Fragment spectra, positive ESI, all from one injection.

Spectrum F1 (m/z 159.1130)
+++ (>50%):
114.0915 [C6H12NO+], 113.9639, 69.0702 [C5H9+]
++ (10-50%):
135.9457, 131.9745, 128.9510, 98.0601 [C5H8NO+], 86.0966 [C5H12N+], 72.9374, 55.9349
+ (<10%):
146.9618, 142.0865 [C7H12NO2+], 141.9588, 140.1075, 130.9668, 114.9717, 113.0602 [C6H9O2+], 107.9506, 99.0804 [C6H11O+], 97.0651 [C6H9O+], 95.0855, 90.9478, 88.9684, 72.0810 [C4H10N+], 70.0654 [C4H8N+], 56.9427
What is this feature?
Composition C7H15N2O2+; not identified further. Confidence 0.95. RT 69 s.

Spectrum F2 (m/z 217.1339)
+++ (>50%):
217.1336 [precursor]
++ (10-50%):
120.0811 [C8H10N+]
+ (<10%):
200.1072 [C13H14NO+], 199.1230 [C13H15N2+], 183.8722, 183.1012, 181.0868, 175.0856, 173.0815, 172.1121 [C12H14N+], 155.1073, 155.0702, 153.0911, 136.0875, 127.0759, 123.0911 [C7H11N2+], 123.0805 [C8H11O+], 123.0555 [C6H7N2O+], 111.0807 [C7H11O+], 111.0440, 104.9237, 101.0597, 97.0758 [C5H9N2+], 97.0649 [C6H9O+], 93.0700 [C7H9+], 70.0656 [C4H8N+], 62.8912
What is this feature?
Ion C13H17N2O+, likely [M+H]+ of C13H16N2O; structure open. Confidence 0.81. RT 141 s.

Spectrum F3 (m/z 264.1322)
+++ (>50%):
264.1321 [precursor]
++ (10-50%):
169.0868 [C9H13O3+], 123.0807 [C8H11O+]
+ (<10%):
220.1073, 125.0720 [C6H9N2O+], 120.9023, 70.0656 [C4H8N+]
Annotation?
Composition C11H19N3NaO3+; not identified further. Likely class: Carboxylic acids and derivatives. This ion alone may not settle the call. Confidence 0.98. RT 89 s.

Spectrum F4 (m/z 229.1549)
+++ (>50%):
86.0966 [C5H12N+], 70.0655 [C4H8N+]
++ (10-50%):
185.0924 [C8H13N2O3+], 183.1135 [C9H15N2O2+], 143.1183 [C7H15N2O+], 140.0708 [C7H10NO2+], 130.1062, 129.1028 [C6H13N2O+], 128.0822, 116.0709 [C5H10NO2+], 115.0868 [C5H11N2O+], 112.0759 [C6H10NO+], 100.0758 [C5H10NO+], 86.0602 [C4H8NO+], 84.0809 [C5H10N+], 72.0811 [C4H10N+]
+ (<10%):
229.1546 [precursor], 154.0865 [C8H12NO2+], 128.0709 [C6H10NO2+], 116.0904, 114.0917 [C6H12NO+], 114.0552 [C5H8NO2+], 103.0868 [C4H11N2O+], 98.0604 [C5H8NO+], 87.1000, 84.0446 [C4H6NO+], 74.0966 [C4H12N+], 71.0688
Best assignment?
Ion C11H21N2O3+, likely [M+H]+ of C11H20N2O3; structure open. Likely class: Carboxylic acids and derivatives. Confidence 0.99. RT 42 s.

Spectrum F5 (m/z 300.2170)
+++ (>50%):
123.0807 [C8H11O+]
++ (10-50%):
265.1440, 228.1964 [C13H26NO2+], 225.1126, 223.1329 [C13H19O3+], 137.0967 [C9H13O+], 128.1437 [C8H18N+], 109.1010 [C8H13+], 97.0651 [C6H9O+], 86.0969 [C5H12N+]
+ (<10%):
283.1523, 247.1324, 219.1380 [C14H19O2+], 177.1267, 174.1481, 163.1125 [C11H15O+], 133.0860, 121.1019 [C9H13+], 115.0757 [C6H11O2+], 113.0605 [C6H9O2+], 111.0442 [C6H7O2+], 109.0649 [C7H9O+], 99.0442 [C5H7O2+], 95.0855 [C7H11+], 89.0596, 74.0968 [C4H12N+], 66.8999
Annotation?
Composition C16H30NO4+; not identified further. Confidence 0.91. RT 264 s.

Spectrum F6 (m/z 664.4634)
+++ (>50%):
133.0863 [C6H13O3+], 89.0598 [C4H9O2+]
++ (10-50%):
277.2160 [C18H29O2+], 233.1906 [C16H25O+], 165.0914 [C10H13O2+], 147.0806 [C10H11O+], 121.0650 [C8H9O+], 87.0443 [C4H7O2+], 57.0704 [C4H9+]
+ (<10%):
522.4552, 278.2195, 177.1119 [C8H17O4+], 163.1124 [C11H15O+], 149.0962 [C10H13O+], 131.0708 [C6H11O3+]
Which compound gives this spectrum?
Ion C34H66NO11+, likely [M+NH4]+ of C34H62O11; structure open. Confidence 0.97. RT 353 s.
Structure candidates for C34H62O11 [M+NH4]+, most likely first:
- Oxtoxynol-10, CC(C)(C)CC(C)(C)c1ccc(OCCOCCOCCOCCOCCOCCOCCOCCOCCOCCO)cc1, p=0.48
- CCCCCCCCc1ccc(OCCOCCOCCOCCOCCOCCOCCOCCOCCOCCO)cc1, p=0.10
- something else, p=0.42

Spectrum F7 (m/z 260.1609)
+++ (>50%):
189.1237 [C8H17N2O3+], 132.1022 [C6H14NO2+], 86.0966 [C5H12N+]
++ (10-50%):
171.1129 [C8H15N2O2+], 143.1181 [C7H15N2O+], 129.0660, 101.0711
+ (<10%):
215.1397 [C10H19N2O3+], 198.1244, 142.0864, 130.0867 [C6H12NO2+], 120.0810 [C8H10N+], 70.0655 [C4H8N+]
Which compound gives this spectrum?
Level 3: related to the [M+H]+ ion of Gly-Ile, CCC(C)C(NC(=O)CN)C(=O)O, with +C3H5NO (+71.0371 Da). So [M+H]+ of C11H21N3O4. The scaffold is a hypothesis. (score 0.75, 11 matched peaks). RT 56 s.

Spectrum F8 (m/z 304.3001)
+++ (>50%):
304.3003 [precursor]
++ (10-50%):
212.2377 [C14H30N+], 91.0543 [C7H7+], 58.0657 [C3H8N+]
+ (<10%):
213.2412, 199.1698, 169.0862, 165.0909, 139.1124, 127.0756, 123.0808, 121.1014 [C9H13+], 113.0599, 109.0651, 103.0391, 101.0600, 99.0444, 69.0701 [C5H9+]
Which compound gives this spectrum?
Benzododecinium, CCCCCCCCCCCC[N+](C)(C)Cc1ccccc1 or a close isomer (C21H38N, [M]+). Likely class: Benzene and substituted derivatives. Confidence 0.92. RT 325 s.
Structure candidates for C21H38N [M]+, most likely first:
- Benzododecinium, CCCCCCCCCCCC[N+](C)(C)Cc1ccccc1, p=0.92
- something else, p=0.08

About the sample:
Organism: Homo sapiens
MS platform: Q Exactive
Treatment: hydrogen peroxide bleaching
Material: tooth crown (enamel and dentin)
Method: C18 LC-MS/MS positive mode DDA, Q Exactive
Data set: phase 3 300 human teeth samples
Accession: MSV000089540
